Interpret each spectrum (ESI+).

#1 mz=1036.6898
1036.6901 / 100 C53H94N7O13+ precursor
1018.6797 / 19 C53H92N7O12+
1008.6964 / 3 C52H94N7O12+
937.6213 / 7 C48H85N6O12+
905.5950 / 4
709.5119 / 5
685.4467 / 49
667.4403 / 6
596.4263 / 4
455.2876 / 5
Annotation?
Ion formula C53H94N7O13+; adduct and structure open. Class: Peptidomimetics. Eluted at 610 s.

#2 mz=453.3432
453.3469 / 26 C24H45N4O4+ precursor
435.3335 / 36 C24H43N4O3+
341.2444 / 34 C18H33N2O4+
339.2748 / 25 C18H35N4O2+
322.2485 / 79 C18H32N3O2+
228.1594 / 41 C12H22NO3+
227.1763 / 32 C12H23N2O2+
226.1912 / 22 C12H24N3O+
209.1651 / 100 C12H21N2O+
114.0915 / 62 C6H12NO+
What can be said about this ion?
Ion formula C24H45N4O4+; adduct and structure open. Class: Lactams. Eluted at 223 s.

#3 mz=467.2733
467.2733 / 29 C22H40N2NaO7+ precursor
354.1892 / 100
276.1191 / 4 C13H19NNaO4+
254.1368 / 19 C11H21NNaO4+
186.1495 / 10 C10H20NO2+
72.0809 / 5 C4H10N+
What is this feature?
Ion C22H40N2NaO7+, likely [M+Na]+ of C22H40N2O7; structure open. Class: Peptidomimetics. Eluted at 394 s.

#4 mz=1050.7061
1050.7062 / 100 C54H96N7O13+ precursor
1032.6957 / 9 C54H94N7O12+
1022.7074 / 1 C53H96N7O12+
937.6236 / 2
823.5287 / 2 C44H75N2O12+
685.4397 / 18
587.5488 / 3
What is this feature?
Ion formula C54H96N7O13+; adduct and structure open. Class: Peptidomimetics. Eluted at 551 s.

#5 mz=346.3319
346.3308 / 7 C20H44NO3+ precursor
328.2844 / 15
284.2957 / 40 C18H38NO+
268.2640 / 100 C17H34NO+
Annotation?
Ion formula C20H44NO3+; adduct and structure open. Eluted at 400 s.

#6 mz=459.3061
367.2208 / 29
254.1365 / 100
250.1419 / 17
186.1494 / 41 C10H20NO2+
Which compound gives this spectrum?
Ion C23H43N2O7+, likely [M+H]+ of C23H42N2O7; structure open. Class: Peptidomimetics. This ion alone may not settle the call. Eluted at 432 s.

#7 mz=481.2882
481.2881 / 100 C23H42N2NaO7+ precursor
459.3549 / 1
367.2208 / 3
254.1365 / 12 C11H21NNaO4+
250.1419 / 2 C12H21NNaO3+
186.1494 / 5 C10H20NO2+
What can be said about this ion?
Ion C23H42N2NaO7+, likely [M+Na]+ of C23H42N2O7; structure open. Eluted at 432 s.
Chance of each structure for C23H42N2O7 [M+Na]+: Subenniatin B, CCC(C)C(C(=O)OC(C(=O)N(C)C(C(=O)O)C(C)C)C(C)C)N(C)C(=O)C(O)C(C)C, p=4% | COC(=O)C(C(C)C)N(C)C(=O)C(OC(=O)C(C(C)C)N(C)C(=O)C(O)C(C)C)C(C)C (in silico), p=3% | CC(C)CC(C(=O)O)N(C)C(=O)C(OC(=O)C(C(C)C)N(C)C(=O)C(O)C(C)C)C(C)C (in silico), p=3% | not listed, p=90%

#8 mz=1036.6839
1036.6901 / 100 C53H94N7O13+ precursor
1018.6797 / 19 C53H92N7O12+
1008.6964 / 3 C52H94N7O12+
937.6213 / 7 C48H85N6O12+
905.5950 / 4
709.5119 / 5
685.4467 / 49
667.4403 / 6
596.4263 / 4
455.2876 / 5
What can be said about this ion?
Ion formula C53H94N7O13+; adduct and structure open. Class: Peptidomimetics. Eluted at 611 s.

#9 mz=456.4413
456.4403 / 12 C28H58NO3+ precursor
415.1787 / 8
353.2059 / 18
327.2276 / 14
283.2643 / 100 C18H35O2+
200.2018 / 24 C12H26NO+
Which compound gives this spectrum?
Ion formula C28H58NO3+; adduct and structure open. Eluted at 549 s.

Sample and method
Species: Bacillus
Instrument: Waters Vion IMS QTof
Material: fermentation broth supernatant
Extract: ethyl acetate
Strain: Bacillus phylogenetic group B1
Sample: chromatography: Reversed phase; ACQUITY UPLC BEH C18 (50 x 2.1mm,1.7um)
Title: Metabolomics and Molecular Networking-Guided Screening of Bacillus-Derived Bioactive Compounds Against a Highly Lethal Vibrio Species
